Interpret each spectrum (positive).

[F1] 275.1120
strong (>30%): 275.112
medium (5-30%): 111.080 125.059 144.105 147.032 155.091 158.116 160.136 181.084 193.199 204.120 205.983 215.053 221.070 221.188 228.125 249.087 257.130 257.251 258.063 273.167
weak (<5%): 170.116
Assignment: Unknown. RT = 1.7 min

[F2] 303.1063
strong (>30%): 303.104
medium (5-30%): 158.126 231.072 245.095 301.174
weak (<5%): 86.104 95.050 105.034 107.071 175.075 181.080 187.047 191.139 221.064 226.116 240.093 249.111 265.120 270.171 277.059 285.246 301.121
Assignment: Unknown. RT = 1.8 min

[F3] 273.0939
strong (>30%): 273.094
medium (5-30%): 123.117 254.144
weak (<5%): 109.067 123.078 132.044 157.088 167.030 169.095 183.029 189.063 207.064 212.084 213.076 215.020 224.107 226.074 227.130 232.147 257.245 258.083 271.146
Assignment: No confident match or formula. RT = 1.9 min

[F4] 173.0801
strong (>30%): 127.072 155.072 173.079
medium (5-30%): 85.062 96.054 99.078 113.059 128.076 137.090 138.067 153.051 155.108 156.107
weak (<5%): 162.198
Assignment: No annotation. RT = 2.0 min

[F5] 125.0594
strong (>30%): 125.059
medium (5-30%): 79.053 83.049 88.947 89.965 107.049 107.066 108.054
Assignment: Ion C7H9O2+, likely [M+H]+ of C7H8O2; structure open. Confidence 0.97. RT = 2.1 min.
Annotated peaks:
79.053: C6H7+ (loss of CH2O2)
83.049: C5H7O+ (loss of C2H2O)
107.049: C7H7O+ (loss of H2O)
125.059: C7H9O2+ (precursor)
Possible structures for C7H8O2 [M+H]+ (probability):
2-Acetyl-5-methylfuran, CC(=O)c1ccc(C)o1 27%
2-Furylacetone, CC(=O)Cc1ccco1 7%
8-oxabicyclo[3.2.1]oct-6-en-3-one, O=C1CC2C=CC(C1)O2 7%
something else 59%

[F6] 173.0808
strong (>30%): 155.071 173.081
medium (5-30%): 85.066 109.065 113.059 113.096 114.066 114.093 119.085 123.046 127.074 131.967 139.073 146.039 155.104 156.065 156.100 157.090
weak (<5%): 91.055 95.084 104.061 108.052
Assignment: Ion C8H13O4+, likely [M+H]+ of C8H12O4; structure open. Confidence 0.91. RT = 2.1 min.
Annotated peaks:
91.055: C7H7+ (loss of CH6O4)
109.065: C7H9O+ (loss of CH2O2 + H2O)
113.059: C6H9O2+ (loss of C2H4O2)
127.074: C7H11O2+ (loss of CH2O2)
155.071: C8H11O3+ (loss of H2O)
173.081: C8H13O4+ (precursor)

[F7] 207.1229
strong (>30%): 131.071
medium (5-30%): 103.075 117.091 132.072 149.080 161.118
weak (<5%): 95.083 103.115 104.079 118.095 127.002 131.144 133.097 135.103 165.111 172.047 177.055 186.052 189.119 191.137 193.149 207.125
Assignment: Ion C9H19O5+, likely [M+H]+ of C9H18O5; structure open. Confidence 0.98. RT = 2.3 min.
Annotated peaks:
103.075: C5H11O2+
117.091: C6H13O2+ (loss of C3H6O3)
131.071: C6H11O3+ (loss of C3H8O2)
149.080: C6H13O4+ (loss of C3H6O)
161.118: C8H17O3+ (loss of CH2O2)
Possible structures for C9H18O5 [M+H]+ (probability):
2-(2-hydroxypropoxy)propyl 2-hydroxypropanoate, CC(O)COC(C)COC(=O)C(C)O 17%
CC(O)COCC(C)OC(=O)C(C)O (in silico) 3%
CC(O)COC(C)COC(C)C(=O)O (in silico) 3%
something else 77%

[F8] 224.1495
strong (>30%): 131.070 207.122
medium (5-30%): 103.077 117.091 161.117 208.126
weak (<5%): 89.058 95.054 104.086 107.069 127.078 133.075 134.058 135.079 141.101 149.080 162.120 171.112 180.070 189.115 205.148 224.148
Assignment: Ion C9H22NO5+, likely [M+NH4]+ of C9H18O5; structure open. Confidence 0.98. RT = 2.3 min.
Annotated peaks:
117.091: C6H13O2+
131.070: C6H11O3+ (loss of C3H11NO2)
161.117: C8H17O3+ (loss of CH5NO2)
207.122: C9H19O5+ (loss of NH3)
224.148: C9H22NO5+ (precursor)

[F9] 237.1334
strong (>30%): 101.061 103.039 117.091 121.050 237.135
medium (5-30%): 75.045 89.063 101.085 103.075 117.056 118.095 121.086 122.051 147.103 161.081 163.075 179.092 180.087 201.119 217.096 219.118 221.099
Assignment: Composition C10H21O6+; not identified further. Confidence 1.00. RT = 2.3 min.
Annotated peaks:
75.045: C3H7O2+
101.061: C5H9O2+
103.039: C4H7O3+
103.075: C5H11O2+
117.056: C5H9O3+
117.091: C6H13O2+
121.050: C4H9O4+
121.086: C5H13O3+
161.081: C7H13O4+ (loss of C3H8O2)
179.092: C7H15O5+ (loss of C3H6O)
237.135: C10H21O6+ (precursor)

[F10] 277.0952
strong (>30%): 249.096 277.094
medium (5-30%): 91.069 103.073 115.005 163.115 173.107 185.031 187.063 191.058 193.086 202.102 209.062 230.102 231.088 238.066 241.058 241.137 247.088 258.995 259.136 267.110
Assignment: No annotation. RT = 2.4 min

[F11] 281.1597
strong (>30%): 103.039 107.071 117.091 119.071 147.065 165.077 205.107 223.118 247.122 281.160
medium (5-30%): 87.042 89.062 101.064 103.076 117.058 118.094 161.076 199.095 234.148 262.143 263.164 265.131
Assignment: Ion C12H25O7+, likely [M+H]+ of C12H24O7; structure open. Confidence 0.94. RT = 2.5 min.
Annotated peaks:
103.039: C4H7O3+
103.076: C5H11O2+
107.071: C4H11O3+
117.091: C6H13O2+
119.071: C5H11O3+
147.065: C6H11O4+
165.077: C6H13O5+
199.095: C10H15O4+ (loss of C2H10O3)
205.107: C9H17O5+ (loss of C3H8O2)
223.118: C9H19O6+ (loss of C3H6O)
281.160: C12H25O7+ (precursor)

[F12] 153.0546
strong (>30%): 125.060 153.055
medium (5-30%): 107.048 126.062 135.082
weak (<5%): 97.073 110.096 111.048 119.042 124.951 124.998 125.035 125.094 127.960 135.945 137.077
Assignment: Ion C8H9O3+, likely [M+H]+ of C8H8O3; structure open. Confidence 0.90. RT = 2.5 min.
Annotated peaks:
107.048: C7H7O+ (loss of CH2O2)
125.060: C7H9O2+ (loss of CO)
153.055: C8H9O3+ (precursor)

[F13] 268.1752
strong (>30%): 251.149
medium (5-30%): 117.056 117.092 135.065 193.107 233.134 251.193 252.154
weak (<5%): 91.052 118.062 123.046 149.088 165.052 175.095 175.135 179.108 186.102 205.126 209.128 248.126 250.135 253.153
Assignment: Ion C11H26NO6+, likely [M+NH4]+ of C11H22O6; structure open. Confidence 0.96. RT = 2.6 min.
Annotated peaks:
117.056: C5H9O3+
117.092: C6H13O2+
135.065: C5H11O4+
193.107: C8H17O5+ (loss of C3H9NO)
251.149: C11H23O6+ (loss of NH3)

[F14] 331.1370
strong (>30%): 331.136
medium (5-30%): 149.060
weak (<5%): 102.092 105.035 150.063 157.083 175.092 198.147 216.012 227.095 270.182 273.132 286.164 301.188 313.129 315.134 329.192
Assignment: Unassigned. RT = 2.7 min

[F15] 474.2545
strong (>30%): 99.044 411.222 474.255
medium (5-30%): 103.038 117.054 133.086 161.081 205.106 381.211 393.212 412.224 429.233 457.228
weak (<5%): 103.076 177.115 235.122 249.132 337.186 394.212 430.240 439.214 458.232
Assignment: Ion C19H40NO12+, likely [M+NH4]+ of C19H36O12; structure open. Class: Carboxylic acids and derivatives. Confidence 0.90. RT = 2.8 min.
Annotated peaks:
99.044: C5H7O2+
103.038: C4H7O3+
103.076: C5H11O2+
117.054: C5H9O3+
133.086: C6H13O3+
161.081: C7H13O4+
205.106: C9H17O5+
249.132: C11H21O6+
337.186: C15H29O8+
381.211: C17H33O9+ (loss of C2H7NO3)
393.212: C18H33O9+ (loss of CH7NO3)
411.222: C18H35O10+ (loss of CH5NO2)
429.233: C18H37O11+ (loss of CH3NO)
439.214: C19H35O11+ (loss of H2O + NH3)
457.228: C19H37O12+ (loss of NH3)
474.255: C19H40NO12+ (precursor)

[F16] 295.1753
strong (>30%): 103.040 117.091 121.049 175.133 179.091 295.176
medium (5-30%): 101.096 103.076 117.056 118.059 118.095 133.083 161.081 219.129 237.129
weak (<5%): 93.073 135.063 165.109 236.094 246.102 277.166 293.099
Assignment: Ion C13H27O7+, likely [M+H]+ of C13H26O7; structure open. Confidence 0.95. RT = 2.8 min.
Annotated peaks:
101.096: C6H13O+
103.040: C4H7O3+
103.076: C5H11O2+
117.056: C5H9O3+
117.091: C6H13O2+
121.049: C4H9O4+
161.081: C7H13O4+
175.133: C9H19O3+
179.091: C7H15O5+
277.166: C13H25O6+ (loss of H2O)
295.176: C13H27O7+ (precursor)

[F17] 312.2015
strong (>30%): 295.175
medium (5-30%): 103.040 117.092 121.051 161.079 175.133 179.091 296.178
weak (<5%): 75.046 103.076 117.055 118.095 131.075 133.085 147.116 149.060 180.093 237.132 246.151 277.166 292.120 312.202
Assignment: Ion C13H30NO7+, likely [M+NH4]+ of C13H26O7; structure open. Confidence 0.96. RT = 2.8 min.
Annotated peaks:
103.076: C5H11O2+
117.092: C6H13O2+
175.133: C9H19O3+
179.091: C7H15O5+
237.132: C10H21O6+ (loss of C3H9NO)
295.175: C13H27O7+ (loss of NH3)
312.202: C13H30NO7+ (precursor)

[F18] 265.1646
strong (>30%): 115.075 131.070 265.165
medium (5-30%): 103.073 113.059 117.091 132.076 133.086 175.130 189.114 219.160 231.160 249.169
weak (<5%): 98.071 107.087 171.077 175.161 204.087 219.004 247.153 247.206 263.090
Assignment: Composition C12H25O6+; not identified further. Confidence 1.00. RT = 2.9 min.
Annotated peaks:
113.059: C6H9O2+
115.075: C6H11O2+
117.091: C6H13O2+
131.070: C6H11O3+
133.086: C6H13O3+
219.160: C11H23O4+ (loss of CH2O2)
265.165: C12H25O6+ (precursor)

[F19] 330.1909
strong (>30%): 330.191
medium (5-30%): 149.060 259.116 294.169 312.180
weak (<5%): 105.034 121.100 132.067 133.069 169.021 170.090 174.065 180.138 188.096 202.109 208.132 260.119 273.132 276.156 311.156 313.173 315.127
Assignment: Composition C16H28NO6+; not identified further. Confidence 0.98. RT = 2.9 min.
Annotated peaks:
105.034: C7H5O+
121.100: C9H13+
149.060: C9H9O2+
180.138: C11H18NO+
208.132: C12H18NO2+
259.116: C12H19O6+ (loss of C4H9N)
273.132: C13H21O6+ (loss of C3H7N)
294.169: C16H24NO4+ (loss of 2 H2O)
312.180: C16H26NO5+ (loss of H2O)
330.191: C16H28NO6+ (precursor)

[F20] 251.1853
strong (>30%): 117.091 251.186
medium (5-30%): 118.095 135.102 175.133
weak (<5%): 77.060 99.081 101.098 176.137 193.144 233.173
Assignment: Ion C12H27O5+, likely [M+H]+ of C12H26O5; structure open. Confidence 0.99. RT = 2.9 min.
Annotated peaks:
99.081: C6H11O+
117.091: C6H13O2+
135.102: C6H15O3+
175.133: C9H19O3+ (loss of C3H8O2)
193.144: C9H21O4+ (loss of C3H6O)
233.173: C12H25O4+ (loss of H2O)
251.186: C12H27O5+ (precursor)
Possible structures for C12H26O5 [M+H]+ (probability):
CC(O)COCC(C)OC(C)COCC(C)O 29%
Tetrapropylene glycol, CC(O)COC(C)COC(C)COC(C)CO 18%
CC(O)COC(C)COCC(C)OCC(C)O 17%
1-[2-[2-(2-hydroxypropoxy)propoxy]propoxy]propan-2-ol, CC(O)COCC(C)OCC(C)OCC(C)O 9%
3-[3-[3-(3-hydroxypropoxy)propoxy]propoxy]propan-1-ol, OCCCOCCCOCCCOCCCO 9%
something else 18%

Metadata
Instrument: maXis
Run type: blank
Data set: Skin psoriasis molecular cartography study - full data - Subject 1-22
Keywords: Skin, Psoriasis
